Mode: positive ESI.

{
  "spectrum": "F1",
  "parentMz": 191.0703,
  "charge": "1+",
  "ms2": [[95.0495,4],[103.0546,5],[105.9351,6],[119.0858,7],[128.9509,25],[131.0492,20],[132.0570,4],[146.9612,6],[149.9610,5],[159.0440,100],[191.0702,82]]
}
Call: Ion formula C11H11O3+; adduct and structure open. Observed at 0.8 min.
Peak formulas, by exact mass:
- 191.0702 C11H11O3+ (precursor)
- 159.0440 C10H7O2+ loss of CH4O
- 131.0492 C9H7O+ loss of C2H4O2
- 119.0858 C9H11+ loss of C2O3
- 103.0546 C8H7+ loss of C3H4O3
- 95.0495 C6H7O+ loss of C5H4O2

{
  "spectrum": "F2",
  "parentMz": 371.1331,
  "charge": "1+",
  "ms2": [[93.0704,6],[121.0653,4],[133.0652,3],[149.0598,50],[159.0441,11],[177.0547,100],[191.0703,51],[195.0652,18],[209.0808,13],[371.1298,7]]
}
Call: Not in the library, but it fragments like Dehydrologanin (COC(=O)C1=COC(OC2OC(CO)C(O)C(O)C2O)C2C(C)C(=O)CC12) offset by -18.0106 = -H2O. Ion formula C17H23O9+. Most simply water lost: an anhydro form, or an in-source dehydration ion of the same compound, position undetermined. The scaffold is a hypothesis. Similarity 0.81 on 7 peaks. Observed at 2.8 min.
Peak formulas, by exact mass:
- 209.0808 C11H13O4+
- 195.0652 C10H11O4+
- 191.0703 C11H11O3+
- 177.0547 C10H9O3+
- 159.0441 C10H7O2+
- 149.0598 C9H9O2+
- 133.0652 C9H9O+
- 121.0653 C8H9O+

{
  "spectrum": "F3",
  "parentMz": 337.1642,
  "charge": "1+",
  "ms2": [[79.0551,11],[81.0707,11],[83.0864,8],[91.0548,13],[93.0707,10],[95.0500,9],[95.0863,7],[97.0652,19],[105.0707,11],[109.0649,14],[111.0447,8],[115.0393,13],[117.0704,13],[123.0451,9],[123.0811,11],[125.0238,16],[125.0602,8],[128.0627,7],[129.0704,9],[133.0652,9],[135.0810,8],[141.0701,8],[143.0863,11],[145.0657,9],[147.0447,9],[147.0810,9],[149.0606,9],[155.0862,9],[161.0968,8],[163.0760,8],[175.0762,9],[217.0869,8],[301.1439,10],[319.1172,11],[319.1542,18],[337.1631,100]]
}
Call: No annotation. Observed at 3.7 min.

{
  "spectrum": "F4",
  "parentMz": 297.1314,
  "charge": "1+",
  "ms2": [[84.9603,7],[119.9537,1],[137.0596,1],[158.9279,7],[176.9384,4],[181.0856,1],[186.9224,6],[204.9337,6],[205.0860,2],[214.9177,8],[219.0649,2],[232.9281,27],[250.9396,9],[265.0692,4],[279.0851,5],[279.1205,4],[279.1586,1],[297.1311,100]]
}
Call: No annotation. Observed at 2.8 min.

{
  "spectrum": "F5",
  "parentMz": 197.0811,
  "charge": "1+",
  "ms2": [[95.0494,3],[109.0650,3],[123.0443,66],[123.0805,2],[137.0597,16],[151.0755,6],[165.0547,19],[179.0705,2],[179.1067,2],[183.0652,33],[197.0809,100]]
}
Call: Ion formula C10H13O4+; adduct and structure open. Observed at 3.2 min.
Peak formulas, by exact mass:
- 197.0809 C10H13O4+ (precursor)
- 183.0652 C9H11O4+ loss of CH2
- 165.0547 C9H9O3+ loss of CH4O
- 151.0755 C9H11O2+ loss of CH2O2
- 137.0597 C8H9O2+ loss of C2H4O2
- 123.0443 C7H7O2+ loss of C3H6O2
- 109.0650 C7H9O+ loss of C3H4O3
- 95.0494 C6H7O+

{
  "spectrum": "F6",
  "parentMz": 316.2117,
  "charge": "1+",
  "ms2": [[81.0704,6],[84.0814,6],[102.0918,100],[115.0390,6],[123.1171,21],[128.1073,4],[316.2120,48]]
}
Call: Ion C16H30NO5+, likely [M+H]+ of C16H29NO5; structure open. Class: Fatty Acyls. Observed at 2.6 min.
Chance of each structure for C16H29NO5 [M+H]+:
- COC(=O)CCC(=O)OCCN1C(C)(C)CC(O)CC1(C)C (0.11)
- CC1(C)CC(OC(=O)CCCC(=O)O)CC(C)(C)N1CCO (in silico) (0.03)
- COC(=O)CCC(=O)OC1CC(C)(C)N(CCO)C(C)(C)C1 (in silico) (0.03)
- something else (0.83)
Peak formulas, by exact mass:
- 316.2120 C16H30NO5+ (precursor)
- 123.1171 C9H15+
- 115.0390 C5H7O3+
- 102.0918 C5H12NO+
- 84.0814 C5H10N+
- 81.0704 C6H9+

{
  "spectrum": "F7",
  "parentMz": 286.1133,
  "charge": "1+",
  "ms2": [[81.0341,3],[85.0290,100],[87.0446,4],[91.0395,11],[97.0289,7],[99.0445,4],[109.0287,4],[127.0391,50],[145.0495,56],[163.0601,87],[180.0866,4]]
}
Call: Ion C9H20NO9+, likely [M+NH4]+ of C9H16O9; structure open. Observed at 0.6 min.
Peak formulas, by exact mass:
- 180.0866 C6H14NO5+
- 163.0601 C6H11O5+
- 145.0495 C6H9O4+
- 127.0391 C6H7O3+
- 109.0287 C6H5O2+
- 97.0289 C5H5O2+
- 91.0395 C3H7O3+
- 85.0290 C4H5O2+

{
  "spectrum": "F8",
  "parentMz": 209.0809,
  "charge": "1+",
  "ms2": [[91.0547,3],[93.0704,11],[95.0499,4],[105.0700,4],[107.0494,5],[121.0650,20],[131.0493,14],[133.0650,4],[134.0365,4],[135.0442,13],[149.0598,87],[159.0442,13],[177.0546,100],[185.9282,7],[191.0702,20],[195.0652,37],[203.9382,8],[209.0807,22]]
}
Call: Ion formula C11H13O4+; adduct and structure open. Observed at 0.3 min.
Peak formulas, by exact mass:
- 209.0807 C11H13O4+ (precursor)
- 195.0652 C10H11O4+ loss of CH2
- 191.0702 C11H11O3+ loss of H2O
- 177.0546 C10H9O3+ loss of CH4O
- 159.0442 C10H7O2+ loss of CH6O2
- 149.0598 C9H9O2+ loss of C2H4O2
- 135.0442 C8H7O2+ loss of C3H6O2
- 131.0493 C9H7O+ loss of C2H6O3
- 121.0650 C8H9O+ loss of C3H4O3
- 107.0494 C7H7O+
- 93.0704 C7H9+

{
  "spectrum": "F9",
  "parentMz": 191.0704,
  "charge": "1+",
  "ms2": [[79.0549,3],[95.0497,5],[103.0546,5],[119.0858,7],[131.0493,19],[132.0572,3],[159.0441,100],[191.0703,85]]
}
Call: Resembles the [M+H-H2O]+ spectrum of Sinapyl alcohol (COc1cc(C=CCO)cc(OC)c1O, m/z 193.0859); the precursor differs by -H2. Ion formula C11H11O3+. The scaffold is a hypothesis. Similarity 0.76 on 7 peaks. Observed at 2.2 min.
Peak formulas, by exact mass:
- 191.0703 C11H11O3+ (precursor)
- 159.0441 C10H7O2+ loss of CH4O
- 131.0493 C9H7O+ loss of C2H4O2
- 119.0858 C9H11+ loss of C2O3
- 103.0546 C8H7+ loss of C3H4O3
- 95.0497 C6H7O+ loss of C5H4O2
- 79.0549 C6H7+

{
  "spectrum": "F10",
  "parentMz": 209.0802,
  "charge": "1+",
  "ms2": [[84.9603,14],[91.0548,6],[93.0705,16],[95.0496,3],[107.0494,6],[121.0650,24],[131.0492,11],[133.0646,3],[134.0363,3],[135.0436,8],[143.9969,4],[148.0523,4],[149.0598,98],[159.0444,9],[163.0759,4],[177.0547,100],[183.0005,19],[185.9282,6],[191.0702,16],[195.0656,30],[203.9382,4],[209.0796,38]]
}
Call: Ion formula C11H13O4+; adduct and structure open. Observed at 1.2 min.
Peak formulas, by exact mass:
- 209.0796 C11H13O4+ (precursor)
- 195.0656 C10H11O4+ loss of CH2
- 191.0702 C11H11O3+ loss of H2O
- 177.0547 C10H9O3+ loss of CH4O
- 159.0444 C10H7O2+ loss of CH6O2
- 149.0598 C9H9O2+ loss of C2H4O2
- 135.0436 C8H7O2+ loss of C3H6O2
- 131.0492 C9H7O+ loss of C2H6O3
- 121.0650 C8H9O+ loss of C3H4O3
- 107.0494 C7H7O+
- 93.0705 C7H9+
- 91.0548 C7H7+

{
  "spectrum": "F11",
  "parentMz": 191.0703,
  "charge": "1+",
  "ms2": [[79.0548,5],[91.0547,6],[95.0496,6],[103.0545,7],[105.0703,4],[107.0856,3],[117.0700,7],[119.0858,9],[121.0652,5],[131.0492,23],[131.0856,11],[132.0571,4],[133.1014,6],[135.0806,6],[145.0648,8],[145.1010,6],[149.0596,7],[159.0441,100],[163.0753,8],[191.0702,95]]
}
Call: Ion formula C11H11O3+; adduct and structure open. Observed at 3.7 min.
Peak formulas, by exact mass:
- 191.0702 C11H11O3+ (precursor)
- 163.0753 C10H11O2+ loss of CO
- 159.0441 C10H7O2+ loss of CH4O
- 149.0596 C9H9O2+ loss of C2H2O
- 145.0648 C10H9O+ loss of CH2O2
- 135.0806 C9H11O+ loss of C2O2
- 131.0492 C9H7O+ loss of C2H4O2
- 121.0652 C8H9O+ loss of C3H2O2
- 119.0858 C9H11+ loss of C2O3
- 117.0700 C9H9+ loss of C2H2O3
- 105.0703 C8H9+ loss of C3H2O3
- 103.0545 C8H7+ loss of C3H4O3
- 95.0496 C6H7O+ loss of C5H4O2
- 91.0547 C7H7+
- 79.0548 C6H7+

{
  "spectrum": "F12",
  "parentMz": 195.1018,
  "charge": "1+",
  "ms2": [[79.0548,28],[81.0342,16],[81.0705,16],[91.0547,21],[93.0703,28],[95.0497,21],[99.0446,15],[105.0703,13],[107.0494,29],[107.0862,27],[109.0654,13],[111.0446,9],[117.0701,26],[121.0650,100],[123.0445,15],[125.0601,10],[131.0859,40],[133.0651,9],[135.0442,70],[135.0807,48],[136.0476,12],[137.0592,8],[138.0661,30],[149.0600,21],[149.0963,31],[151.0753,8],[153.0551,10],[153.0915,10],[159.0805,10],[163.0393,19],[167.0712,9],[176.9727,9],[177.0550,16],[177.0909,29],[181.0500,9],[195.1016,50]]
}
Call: Ion formula C11H15O3+; adduct and structure open. Observed at 2.9 min.
Peak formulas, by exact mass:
- 195.1016 C11H15O3+ (precursor)
- 177.0909 C11H13O2+ loss of H2O
- 167.0712 C9H11O3+ loss of C2H4
- 159.0805 C11H11O+ loss of 2 H2O
- 153.0915 C9H13O2+ loss of C2H2O
- 153.0551 C8H9O3+ loss of C3H6
- 151.0753 C9H11O2+ loss of C2H4O
- 149.0963 C10H13O+ loss of CH2O2
- 149.0600 C9H9O2+ loss of C2H6O
- 137.0592 C8H9O2+ loss of C3H6O
- 135.0807 C9H11O+ loss of C2H4O2
- 135.0442 C8H7O2+ loss of C3H8O
- 133.0651 C9H9O+ loss of C2H6O2
- 131.0859 C10H11+ loss of CH2O2 + H2O
- 125.0601 C7H9O2+ loss of C4H6O
- 123.0445 C7H7O2+ loss of C4H8O
- 121.0650 C8H9O+ loss of C3H6O2
- 117.0701 C9H9+ loss of C2H6O3
- 111.0446 C6H7O2+ loss of C5H8O
- 109.0654 C7H9O+ loss of C4H6O2
- 107.0862 C8H11+ loss of C3H4O3
- 107.0494 C7H7O+ loss of C4H8O2
- 105.0703 C8H9+ loss of C3H6O3
- 99.0446 C5H7O2+ loss of C6H8O
- 95.0497 C6H7O+
- 93.0703 C7H9+
- 91.0547 C7H7+
- 81.0705 C6H9+
- 81.0342 C5H5O+
- 79.0548 C6H7+

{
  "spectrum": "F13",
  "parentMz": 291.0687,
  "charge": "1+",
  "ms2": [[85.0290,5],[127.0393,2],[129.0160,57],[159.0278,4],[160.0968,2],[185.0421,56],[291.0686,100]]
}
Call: Ion C9H16NaO9+, likely [M+Na]+ of C9H16O9; structure open. Observed at 0.6 min.
Chance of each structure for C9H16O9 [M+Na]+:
- 2-(beta-mannosyl)-glyceric acid, O=C(O)C(CO)OC1OC(CO)C(O)C(O)C1O (0.16)
- beta-mannosylglycerate, O=C(OC1OC(CO)C(O)C(O)C1O)C(O)CO (0.04)
- something else (0.80)
Peak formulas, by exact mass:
- 291.0686 C9H16NaO9+ (precursor)
- 185.0421 C6H10NaO5+
- 129.0160 C3H6NaO4+
- 85.0290 C4H5O2+

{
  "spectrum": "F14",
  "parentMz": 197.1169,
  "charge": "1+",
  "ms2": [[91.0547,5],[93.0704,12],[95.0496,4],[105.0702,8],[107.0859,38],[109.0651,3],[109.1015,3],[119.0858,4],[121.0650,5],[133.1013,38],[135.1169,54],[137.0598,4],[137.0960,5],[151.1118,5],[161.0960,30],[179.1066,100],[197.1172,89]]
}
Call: Level 2: Loliolide | C11H16O3 | [M+H]+ | CC1(C)CC(O)CC2(C)OC(=O)C=C12. Observed at 3.6 min.
Peak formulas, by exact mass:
- 197.1172 C11H17O3+ (precursor)
- 179.1066 C11H15O2+ loss of H2O
- 161.0960 C11H13O+ loss of 2 H2O
- 151.1118 C10H15O+ loss of CH2O2
- 137.0960 C9H13O+ loss of C2H4O2
- 137.0598 C8H9O2+ loss of C3H8O
- 135.1169 C10H15+ loss of CH2O3
- 133.1013 C10H13+ loss of CH2O2 + H2O
- 121.0650 C8H9O+ loss of C3H8O2
- 119.0858 C9H11+ loss of C2H6O3
- 109.1015 C8H13+ loss of C3H4O3
- 109.0651 C7H9O+ loss of C4H8O2
- 107.0859 C8H11+ loss of C3H6O3
- 105.0702 C8H9+ loss of C3H8O3
- 95.0496 C6H7O+
- 93.0704 C7H9+
- 91.0547 C7H7+

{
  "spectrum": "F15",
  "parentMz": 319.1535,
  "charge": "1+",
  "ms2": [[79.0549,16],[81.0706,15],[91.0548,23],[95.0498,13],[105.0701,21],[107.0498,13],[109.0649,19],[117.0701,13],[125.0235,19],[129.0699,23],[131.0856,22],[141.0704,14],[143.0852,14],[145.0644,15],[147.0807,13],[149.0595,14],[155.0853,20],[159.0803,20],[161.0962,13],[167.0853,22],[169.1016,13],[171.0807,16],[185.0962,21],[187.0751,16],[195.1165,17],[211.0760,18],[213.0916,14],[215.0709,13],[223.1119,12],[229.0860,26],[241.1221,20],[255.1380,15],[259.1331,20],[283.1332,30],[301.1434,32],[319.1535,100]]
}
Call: Ion formula C18H23O5+; adduct and structure open. Observed at 3.6 min.
Peak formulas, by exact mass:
- 319.1535 C18H23O5+ (precursor)
- 301.1434 C18H21O4+ loss of H2O
- 283.1332 C18H19O3+ loss of 2 H2O
- 259.1331 C16H19O3+ loss of C2H4O2
- 255.1380 C17H19O2+ loss of CH2O2 + H2O
- 241.1221 C16H17O2+ loss of C2H6O3
- 229.0860 C14H13O3+ loss of C4H10O2
- 223.1119 C16H15O+ loss of C2H8O4
- 215.0709 C13H11O3+
- 213.0916 C14H13O2+
- 195.1165 C15H15+
- 187.0751 C12H11O2+
- 185.0962 C13H13O+
- 171.0807 C12H11O+
- 169.1016 C13H13+
- 167.0853 C13H11+
- 161.0962 C11H13O+
- 159.0803 C11H11O+
- 155.0853 C12H11+
- 149.0595 C9H9O2+
- 147.0807 C10H11O+
- 145.0644 C10H9O+
- 143.0852 C11H11+
- 141.0704 C11H9+
- 131.0856 C10H11+
- 129.0699 C10H9+
- 125.0235 C6H5O3+
- 117.0701 C9H9+
- 109.0649 C7H9O+
- 107.0498 C7H7O+
- 105.0701 C8H9+
- 95.0498 C6H7O+
- 91.0548 C7H7+
- 81.0706 C6H9+
- 79.0549 C6H7+

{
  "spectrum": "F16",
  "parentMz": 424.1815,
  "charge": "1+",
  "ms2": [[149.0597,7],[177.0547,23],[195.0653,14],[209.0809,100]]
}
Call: Ion C17H30NO11+, likely [M+NH4]+ of C17H26O11; structure open. Observed at 2.8 min.
Chance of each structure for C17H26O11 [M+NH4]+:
- Ipolamiide, COC(=O)C1=COC(OC2OC(CO)C(O)C(O)C2O)C2C(C)(O)CCC12O (0.29)
- 5,9-epi-penstemoside, COC(=O)C1=COC(OC2OC(CO)C(O)C(O)C2O)C2C(C)CC(O)C12O (0.06)
- Shanzhiside methyl ester, COC(=O)C1=COC(OC2OC(CO)C(O)C(O)C2O)C2C1C(O)CC2(C)O (0.06)
- something else (0.59)
Peak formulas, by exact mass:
- 209.0809 C11H13O4+
- 195.0653 C10H11O4+
- 177.0547 C10H9O3+
- 149.0597 C9H9O2+

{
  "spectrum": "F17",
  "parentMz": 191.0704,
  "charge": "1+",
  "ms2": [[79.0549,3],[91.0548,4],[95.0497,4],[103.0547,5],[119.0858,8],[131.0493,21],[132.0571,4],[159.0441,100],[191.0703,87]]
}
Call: Level 3: related to the [M+H-H2O]+ ion of Sinapyl alcohol, COc1cc(C=CCO)cc(OC)c1O, with -H2 (-2.0157 Da). Ion formula C11H11O3+. The link is tentative. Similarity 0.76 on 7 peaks. Observed at 1.8 min.
Peak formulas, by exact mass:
- 191.0703 C11H11O3+ (precursor)
- 159.0441 C10H7O2+ loss of CH4O
- 131.0493 C9H7O+ loss of C2H4O2
- 119.0858 C9H11+ loss of C2O3
- 103.0547 C8H7+ loss of C3H4O3
- 95.0497 C6H7O+ loss of C5H4O2
- 91.0548 C7H7+
- 79.0549 C6H7+

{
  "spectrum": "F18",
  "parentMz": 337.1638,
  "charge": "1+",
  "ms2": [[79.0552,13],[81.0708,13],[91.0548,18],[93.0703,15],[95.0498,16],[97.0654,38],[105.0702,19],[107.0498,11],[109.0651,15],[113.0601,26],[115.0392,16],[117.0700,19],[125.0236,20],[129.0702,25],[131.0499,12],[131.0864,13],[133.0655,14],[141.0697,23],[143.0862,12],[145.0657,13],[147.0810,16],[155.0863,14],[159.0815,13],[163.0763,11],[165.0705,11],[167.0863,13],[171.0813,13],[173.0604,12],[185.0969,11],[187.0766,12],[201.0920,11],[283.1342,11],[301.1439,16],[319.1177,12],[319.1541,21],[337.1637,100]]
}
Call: Ion formula C18H25O6+; adduct and structure open. Observed at 3.6 min.
Peak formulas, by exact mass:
- 337.1637 C18H25O6+ (precursor)
- 319.1541 C18H23O5+ loss of H2O
- 301.1439 C18H21O4+ loss of 2 H2O
- 283.1342 C18H19O3+ loss of 3 H2O
- 201.0920 C13H13O2+
- 187.0766 C12H11O2+
- 185.0969 C13H13O+
- 173.0604 C11H9O2+
- 171.0813 C12H11O+
- 167.0863 C13H11+
- 165.0705 C13H9+
- 163.0763 C10H11O2+
- 159.0815 C11H11O+
- 155.0863 C12H11+
- 147.0810 C10H11O+
- 145.0657 C10H9O+
- 143.0862 C11H11+
- 141.0697 C11H9+
- 133.0655 C9H9O+
- 131.0864 C10H11+
- 131.0499 C9H7O+
- 129.0702 C10H9+
- 125.0236 C6H5O3+
- 117.0700 C9H9+
- 115.0392 C5H7O3+
- 113.0601 C6H9O2+
- 109.0651 C7H9O+
- 107.0498 C7H7O+
- 105.0702 C8H9+
- 97.0654 C6H9O+
- 95.0498 C6H7O+
- 93.0703 C7H9+
- 91.0548 C7H7+
- 81.0708 C6H9+
- 79.0552 C6H7+

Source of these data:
Species: Stachytarpheta cayennensis
Instrument: Q Exactive
Sample metadata: method: C18 reverse phase, positive mode, Q Exactive; latitude and longitude as deposited: 21.64 N, 158.07 W; extract: methanol-water (4:1); material: plant
Data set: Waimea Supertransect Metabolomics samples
